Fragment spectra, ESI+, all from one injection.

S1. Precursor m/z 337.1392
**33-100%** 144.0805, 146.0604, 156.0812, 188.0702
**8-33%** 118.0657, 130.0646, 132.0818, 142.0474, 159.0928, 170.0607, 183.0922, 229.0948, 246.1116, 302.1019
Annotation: Level 3: related to the [M+H]+ ion of 1-beta-D-Glucopyranosyl-L-tryptophan, NC(Cc1cn(C2OC(CO)C(O)C(O)C2O)c2ccccc12)C(=O)O, with -CH2O (-30.0106 Da). (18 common, 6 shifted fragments) Formula C16H20N2O6, [M+H]+. Treat the relationship as a lead only. Observed at 51 s.
Fragment ions: 302.1019 C16H16NO5+ (loss of H2O + NH3) | 229.0948 C10H15NO5+• | 188.0702 C11H10NO2+ | 170.0607 C11H8NO+ | 159.0928 C10H11N2+ | 156.0812 C11H10N+ | 146.0604 C9H8NO+ | 144.0805 C10H10N+ | 132.0818 C9H10N+ | 130.0646 C9H8N+ | 118.0657 C8H8N+

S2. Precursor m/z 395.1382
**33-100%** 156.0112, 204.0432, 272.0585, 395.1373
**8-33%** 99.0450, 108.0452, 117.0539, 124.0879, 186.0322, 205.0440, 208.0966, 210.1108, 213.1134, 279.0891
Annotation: Likely formula C17H22N4O5S ([M+H]+, ion C17H23N4O5S+). Class: Benzene and substituted derivatives. Observed at 160 s.
Ranked candidates for C17H22N4O5S [M+H]+: Cc1cc(C)nc(NS(=O)(=O)c2ccc(NC3CC(O)C(CO)O3)cc2)n1 (in silico): 0.17 | none of these: 0.83
Fragment ions: 395.1373 C17H23N4O5S+ (precursor) | 272.0585 C11H14NO5S+ | 210.1108 C9H14N4O2+• | 208.0966 C11H14NO3+ | 186.0322 C11H6O3+• | 156.0112 C6H6NO2S+ | 124.0879 C6H10N3+ | 108.0452 C6H6NO+ | 99.0450 C5H7O2+

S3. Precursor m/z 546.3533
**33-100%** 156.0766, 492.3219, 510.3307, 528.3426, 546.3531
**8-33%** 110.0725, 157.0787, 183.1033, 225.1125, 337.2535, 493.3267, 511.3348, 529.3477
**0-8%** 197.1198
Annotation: [M+H]+ of His-CA (C30H47N3O6); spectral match. CC(CCC(=O)NC(Cc1c[nH]cn1)C(=O)O)C1CCC2C3C(O)CC4CC(O)CCC4(C)C3CC(O)C12C. Observed at 257 s.
Fragment ions: 546.3531 C30H48N3O6+ (precursor) | 528.3426 C30H46N3O5+ (loss of H2O) | 492.3219 C30H42N3O3+ (loss of 3 H2O) | 337.2535 C24H33O+ | 156.0766 C6H10N3O2+ (*NC(Cc1c[nH]cn1)C(=O)O)

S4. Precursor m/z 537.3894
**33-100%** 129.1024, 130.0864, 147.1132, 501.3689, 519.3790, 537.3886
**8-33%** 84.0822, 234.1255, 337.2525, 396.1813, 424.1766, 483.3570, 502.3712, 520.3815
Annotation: Likely formula C30H52N2O6 ([M+H]+, ion C30H53N2O6+). Class: Steroids and steroid derivatives. Observed at 240 s.
Fragment ions: 537.3886 C30H53N2O6+ (precursor) | 519.3790 C30H51N2O5+ (loss of H2O) | 501.3689 C30H49N2O4+ (loss of 2 H2O) | 483.3570 C30H47N2O3+ (loss of 3 H2O) | 234.1255 C14H18O3+• | 147.1132 C6H15N2O2+ | 130.0864 C6H12NO2+ | 129.1024 C6H13N2O+

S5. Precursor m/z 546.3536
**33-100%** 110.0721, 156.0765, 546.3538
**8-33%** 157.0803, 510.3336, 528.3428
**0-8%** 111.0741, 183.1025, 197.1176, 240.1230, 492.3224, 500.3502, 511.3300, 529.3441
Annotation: Likely formula C30H47N3O6 ([M+H]+, ion C30H48N3O6+). Class: Steroids and steroid derivatives. Observed at 236 s.
Ranked candidates for C30H47N3O6 [M+H]+: His-CA, CC(CCC(=O)NC(Cc1cnc[nH]1)C(=O)O)C1CCC2C3C(O)CC4CC(O)CCC4(C)C3CC(O)C12C: 0.14 | His-bMCA, CC(CCC(=O)NC(Cc1cnc[nH]1)C(=O)O)C1CCC2C3C(O)C(O)C4CC(O)CCC4(C)C3CCC12C (in silico): 0.08 | none of these: 0.78
Fragment ions: 546.3538 C30H48N3O6+ (precursor) | 528.3428 C30H46N3O5+ (loss of H2O) | 510.3336 C30H44N3O4+ (loss of 2 H2O) | 197.1176 C11H17O3+ | 156.0765 C6H10N3O2+ | 110.0721 C5H8N3+

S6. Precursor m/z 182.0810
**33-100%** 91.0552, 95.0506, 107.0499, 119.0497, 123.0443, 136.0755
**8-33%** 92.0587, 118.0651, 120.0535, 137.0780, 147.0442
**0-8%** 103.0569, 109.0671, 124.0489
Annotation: Putatively Tyrosine (C9H11NO3, [M+H]+): NC(Cc1ccc(O)cc1)C(=O)O. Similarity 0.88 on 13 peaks. Observed at 19 s.
Fragment ions: 147.0442 C9H7O2+ (loss of H2O + NH3) | 136.0755 C8H10NO+ tyrosine immonium | 123.0443 C7H7O2+ (loss of C2H5NO) | 119.0497 C8H7O+ (loss of CH5NO2) | 118.0651 C8H8N+ (loss of CH2O2 + H2O) | 107.0499 C7H7O+ hydroxybenzyl | 91.0552 C7H7+ benzyl/tropylium

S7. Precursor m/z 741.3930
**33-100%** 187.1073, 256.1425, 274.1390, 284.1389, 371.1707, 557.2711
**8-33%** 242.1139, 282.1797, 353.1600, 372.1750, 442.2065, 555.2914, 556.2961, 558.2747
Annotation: Likely formula C36H52N8O9 ([M+H]+, ion C36H53N8O9+). Class: Polypeptides. Observed at 215 s.
Ranked candidates for C36H52N8O9 [M+H]+: CCC(C)C(NC(=O)C(C)N)C(=O)N1CCCC1C(=O)NC(Cc1c[nH]c2ccccc12)C(=O)NC(CO)C(=O)N1CCCC1C(=O)NC(C)C(=O)O (in silico): 0.12 | none of these: 0.88
Fragment ions: 284.1389 C16H18N3O2+ | 242.1139 C10H16N3O4+ | 187.1073 C8H15N2O3+

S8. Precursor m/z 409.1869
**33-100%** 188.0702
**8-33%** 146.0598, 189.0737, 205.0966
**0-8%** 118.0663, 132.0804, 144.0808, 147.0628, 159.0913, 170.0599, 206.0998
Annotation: Composition C22H25N4O4+; not identified further. Observed at 49 s.
Ranked candidates for C11H12N2O2 [2M+H]+: Tryptophan, NC(Cc1c[nH]c2ccccc12)C(=O)O: 0.30 | none of these: 0.70
Fragment ions: 205.0966 C11H13N2O2+ | 188.0702 C11H10NO2+ | 159.0913 C10H11N2+ | 146.0598 C9H8NO+ | 144.0808 C10H10N+

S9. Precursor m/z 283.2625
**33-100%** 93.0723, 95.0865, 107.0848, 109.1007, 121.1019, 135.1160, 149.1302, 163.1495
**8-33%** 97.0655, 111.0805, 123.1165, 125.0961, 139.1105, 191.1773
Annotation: Composition C18H35O2+; not identified further. This ion alone may not settle the call. Observed at 423 s.
Fragment ions: 125.0961 C8H13O+ | 123.1165 C9H15+ | 121.1019 C9H13+ | 111.0805 C7H11O+ | 109.1007 C8H13+ | 107.0848 C8H11+ | 97.0655 C6H9O+ | 95.0865 C7H11+

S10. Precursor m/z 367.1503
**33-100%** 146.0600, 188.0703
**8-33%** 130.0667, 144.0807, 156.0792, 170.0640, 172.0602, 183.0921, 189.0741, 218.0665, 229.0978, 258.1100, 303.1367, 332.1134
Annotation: [M+H]+ of C17H22N2O7. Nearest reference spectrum 1-beta-D-Glucopyranosyl-L-tryptophan, NC(Cc1cn(C2OC(CO)C(O)C(O)C2O)c2ccccc12)C(=O)O; the fit is partial, so an isomer is as likely. Compound class: Nucleosides, nucleotides, and analogues > Nucleoside and nucleotide analogues. Observed at 46 s.
Fragment ions: 332.1134 C17H18NO6+ (loss of H2O + NH3) | 258.1100 C12H18O6+• | 229.0978 C13H13N2O2+ | 218.0665 C8H12NO6+ | 188.0703 C11H10NO2+ | 172.0602 C7H10NO4+ | 146.0600 C9H8NO+ | 144.0807 C10H10N+

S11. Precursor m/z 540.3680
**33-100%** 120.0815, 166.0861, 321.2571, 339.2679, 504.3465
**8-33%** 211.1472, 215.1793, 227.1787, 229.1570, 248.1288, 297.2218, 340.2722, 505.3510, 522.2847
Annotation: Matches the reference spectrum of Phe-DCA. Formula C33H49NO5, ion [M+H]+, structure CC(CCC(=O)NC(Cc1ccccc1)C(=O)O)C1CCC2C3CCC4CC(O)CCC4(C)C3CC(O)C12C. The spectrum does not separate it from Phenylalanine conjugated chenodeoxycholic acid (CC(CCC(=O)NC(Cc1ccccc1)C(=O)O)C1CCC2C3C(O)CC4CC(O)CCC4(C)C3CCC12C). Observed at 376 s.
Fragment ions: 504.3465 C33H46NO3+ (loss of 2 H2O) | 339.2679 C24H35O+ | 321.2571 C24H33+ | 297.2218 C21H29O+ | 248.1288 C14H18NO3+ | 227.1787 C17H23+ | 215.1793 C16H23+ | 166.0861 C9H12NO2+ | 120.0815 C8H10N+

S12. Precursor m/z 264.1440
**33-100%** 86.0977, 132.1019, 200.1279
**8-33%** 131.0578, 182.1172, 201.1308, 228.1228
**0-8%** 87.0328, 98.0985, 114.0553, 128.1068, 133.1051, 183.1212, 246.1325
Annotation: Likely formula C11H21NO6 ([M+H]+, ion C11H22NO6+). Class: Carboxylic acids and derivatives. Observed at 22 s.
Ranked candidates for C11H21NO6 [M+H]+: CC(C)CC(NCC(=O)C(O)C(O)CO)C(=O)O: 0.08 | CC(C)CC(NC1OC(CO)C(O)C1O)C(=O)O (in silico): 0.03 | CC(C)CC(NC(=O)CC(O)C(O)CO)C(=O)O (in silico): 0.03 | none of these: 0.86
Fragment ions: 228.1228 C11H18NO4+ (loss of 2 H2O) | 200.1279 C10H18NO3+ (loss of CH2O2 + H2O) | 182.1172 C10H16NO2+ (loss of CH6O4) | 132.1019 C6H14NO2+ | 128.1068 C7H14NO+

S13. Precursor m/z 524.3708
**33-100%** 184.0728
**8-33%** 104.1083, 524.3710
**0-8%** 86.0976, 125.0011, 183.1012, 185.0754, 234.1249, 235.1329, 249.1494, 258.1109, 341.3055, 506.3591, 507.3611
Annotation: [M+H]+ of LPC 18:0, C26H54NO7P (rule-based lipid annotation). Observed at 432 s.
Fragment ions: 524.3710 C26H55NO7P+ (precursor) | 506.3591 C26H53NO6P+ (loss of H2O) | 341.3055 C21H41O3+ | 184.0728 C5H15NO4P+

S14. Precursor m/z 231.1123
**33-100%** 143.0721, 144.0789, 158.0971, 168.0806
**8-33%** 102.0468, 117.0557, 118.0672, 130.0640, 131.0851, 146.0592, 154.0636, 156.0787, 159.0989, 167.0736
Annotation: [M+H]+, C13H14N2O2, CC1NC(C(=O)O)Cc2c1[nH]c1ccccc21, Tetrahydroharman-3-carboxylic acid [level 2]. Compound class: Harmala alkaloids. Observed at 97 s.
Fragment ions: 168.0806 C12H10N+ (loss of CH5NO2) | 167.0736 C12H9N+• | 158.0971 C11H12N+ (loss of C2H3NO2)

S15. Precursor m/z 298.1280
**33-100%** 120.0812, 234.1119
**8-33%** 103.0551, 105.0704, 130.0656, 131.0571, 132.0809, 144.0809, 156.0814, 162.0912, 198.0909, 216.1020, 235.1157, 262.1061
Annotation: Likely formula C14H19NO6 ([M+H]+, ion C14H20NO6+). Class: Carboxylic acids and derivatives. Observed at 30 s.
Ranked candidates for C14H19NO6 [M+H]+: O=C(O)C(Cc1ccccc1)NCC1(O)OCC(O)C1O: 0.28 | O=CC(NC(Cc1ccccc1)C(=O)O)C(O)C(O)CO (in silico): 0.05 | O=C(O)C(Cc1ccccc1)N=CC(O)C(O)C(O)CO (in silico): 0.03 | none of these: 0.64
Fragment ions: 234.1119 C13H16NO3+ (loss of CH2O2 + H2O) | 216.1020 C13H14NO2+ (loss of CH6O4) | 198.0909 C13H12NO+ | 162.0912 C10H12NO+ | 156.0814 C11H10N+ | 144.0809 C10H10N+ | 132.0809 C9H10N+ | 130.0656 C9H8N+ | 120.0812 C8H10N+ | 105.0704 C8H9+ | 103.0551 C8H7+

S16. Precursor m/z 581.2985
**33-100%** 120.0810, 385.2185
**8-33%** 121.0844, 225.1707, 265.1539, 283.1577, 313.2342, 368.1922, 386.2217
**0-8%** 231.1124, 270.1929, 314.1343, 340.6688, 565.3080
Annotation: Unknown. Observed at 198 s.

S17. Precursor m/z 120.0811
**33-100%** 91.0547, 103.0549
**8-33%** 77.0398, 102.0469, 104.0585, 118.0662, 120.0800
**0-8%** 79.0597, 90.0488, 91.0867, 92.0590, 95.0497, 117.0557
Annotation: Composition C8H10N+; not identified further. Observed at 27 s.
Fragment ions: 120.0800 C8H10N+ (precursor) | 103.0549 C8H7+ (loss of NH3) | 102.0469 C8H6+• | 91.0547 C7H7+ (loss of CH3N)

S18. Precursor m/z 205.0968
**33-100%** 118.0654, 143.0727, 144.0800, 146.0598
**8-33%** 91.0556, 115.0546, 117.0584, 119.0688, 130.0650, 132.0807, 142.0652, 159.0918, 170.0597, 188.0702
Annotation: Putatively Tryptophan (C11H12N2O2, [M+H]+): NC(Cc1c[nH]c2ccccc12)C(=O)O. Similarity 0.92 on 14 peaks. Observed at 49 s.
Fragment ions: 188.0702 C11H10NO2+ (loss of NH3) | 170.0597 C11H8NO+ (loss of H2O + NH3) | 159.0918 C10H11N2+ tryptophan immonium | 146.0598 C9H8NO+ (loss of C2H5NO) | 144.0800 C10H10N+ (loss of CH3NO2) | 143.0727 C10H9N+• | 142.0652 C10H8N+ (loss of CH5NO2) | 132.0807 C9H10N+ (*Cc1c[nH]c2ccccc12) | 130.0650 C9H8N+ indolylmethyl (quinolinium) | 118.0654 C8H8N+ (*c1c[nH]c2ccccc12) | 117.0584 C8H7N+• | 115.0546 C9H7+ (loss of C2H6N2O2)

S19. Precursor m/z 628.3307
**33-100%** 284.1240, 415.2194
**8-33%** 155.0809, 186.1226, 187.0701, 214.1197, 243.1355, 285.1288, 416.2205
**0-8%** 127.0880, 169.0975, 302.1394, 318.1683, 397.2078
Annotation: Likely formula C27H45N7O10 ([M+H]+, ion C27H46N7O10+). Observed at 172 s.
Ranked candidates for C27H45N7O10 [M+H]+: CCC(C)C(NC(=O)C(CCC(=O)O)NC(=O)CNC(=O)C1CCCN1C(=O)C(NC(=O)C(N)CC(N)=O)C(C)C)C(=O)O (in silico): 0.08 | CC(C)CC(NC(=O)C(CCC(=O)O)NC(=O)CNC(=O)C1CCCN1C(=O)C(NC(=O)C(N)CC(N)=O)C(C)C)C(=O)O (in silico): 0.03 | none of these: 0.89
Fragment ions: 415.2194 C18H31N4O7+ | 318.1683 C14H20N7O2+ | 284.1240 C12H18N3O5+ | 214.1197 C9H16N3O3+ | 187.0701 C5H9N5O3+• | 169.0975 C8H13N2O2+ | 155.0809 C7H11N2O2+

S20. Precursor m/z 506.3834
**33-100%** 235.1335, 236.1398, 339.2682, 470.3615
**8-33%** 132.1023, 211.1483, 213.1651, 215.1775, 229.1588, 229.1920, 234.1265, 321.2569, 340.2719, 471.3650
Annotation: Likely formula C30H51NO5 ([M+H]+, ion C30H52NO5+). Class: Steroids and steroid derivatives. Observed at 373 s.
Ranked candidates for C30H51NO5 [M+H]+: leucinodeoxycholic acid, CC(C)CC(NC(=O)CCC(C)C1CCC2C3CCC4CC(O)CCC4(C)C3CC(O)C12C)C(=O)O: 0.40 | Ile-DCA, CCC(C)C(NC(=O)CCC(C)C1CCC2C3CCC4CC(O)CCC4(C)C3CC(O)C12C)C(=O)O: 0.07 | none of these: 0.53
Fragment ions: 470.3615 C30H48NO3+ (loss of 2 H2O) | 235.1335 C14H19O3+ | 229.1588 C16H21O+ | 213.1651 C16H21+ | 211.1483 C16H19+ | 132.1023 C6H14NO2+

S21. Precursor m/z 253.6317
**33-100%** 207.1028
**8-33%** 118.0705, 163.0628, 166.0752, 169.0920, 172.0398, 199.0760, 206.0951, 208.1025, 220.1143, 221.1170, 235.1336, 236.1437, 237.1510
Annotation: Unassigned. Observed at 327 s.

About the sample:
Organism or sample type: Mus musculus
Mass spectrometer: impact
Study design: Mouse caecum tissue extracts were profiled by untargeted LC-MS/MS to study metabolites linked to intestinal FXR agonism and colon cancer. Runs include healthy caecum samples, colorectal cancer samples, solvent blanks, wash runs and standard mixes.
Health: healthy
Extract: methanol-water (1:1)
Material: caecum tissue
Method: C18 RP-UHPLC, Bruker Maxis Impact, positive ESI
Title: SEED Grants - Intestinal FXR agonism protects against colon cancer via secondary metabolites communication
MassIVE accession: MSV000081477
